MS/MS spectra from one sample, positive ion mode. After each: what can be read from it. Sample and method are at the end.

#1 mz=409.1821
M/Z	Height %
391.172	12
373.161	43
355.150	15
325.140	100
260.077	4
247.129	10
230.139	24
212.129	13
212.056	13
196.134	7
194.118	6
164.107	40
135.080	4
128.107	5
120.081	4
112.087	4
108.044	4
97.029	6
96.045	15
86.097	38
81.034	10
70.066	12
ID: C16H29N2O10+; most likely C16H28N2O10 as [M+H]+. No structure assigned. It comes off at 2.1 min.
Chance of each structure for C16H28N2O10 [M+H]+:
  0.35 N-(1-deoxyfructos-1-yl)-isoleucyl-aspartate, CCC(C)C(NCC1(O)OCC(O)C(O)C1O)C(=O)NC(CC(=O)O)C(=O)O
  0.05 N-(1-deoxyfructos-1-yl)-valyl-glutamate, CC(C)C(NCC1(O)OCC(O)C(O)C1O)C(=O)NC(CCC(=O)O)C(=O)O
  0.04 CC(C)CC(NCC(=O)C(O)C(O)C(O)CO)C(=O)NC(CC(=O)O)C(=O)O (in silico)
  0.56 not listed

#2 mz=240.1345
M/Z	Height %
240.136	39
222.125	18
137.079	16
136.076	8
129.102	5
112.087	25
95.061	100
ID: Assigned ions: 222.125 C11H16N3O2+, 112.087 C5H10N3+, 95.061 C5H7N2+. C11H18N3O3+; most likely C11H17N3O3 as [M+H]+. No structure assigned. It comes off at 2.1 min.

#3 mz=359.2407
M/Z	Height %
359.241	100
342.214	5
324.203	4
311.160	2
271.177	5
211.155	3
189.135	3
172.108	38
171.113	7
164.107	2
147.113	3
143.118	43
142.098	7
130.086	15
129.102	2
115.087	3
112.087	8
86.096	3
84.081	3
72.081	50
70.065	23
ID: C15H31N6O4+; most likely C15H30N6O4 as [M+H]+. No structure assigned. It comes off at 2.2 min.

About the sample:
Organism: Solanum lycopersicum
MS platform: Q Exactive
Method: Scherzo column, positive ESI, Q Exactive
Material: Locular Tissue
Extract: methanol-water (1:1)
Title: Tomato Endophyte Positive Mode
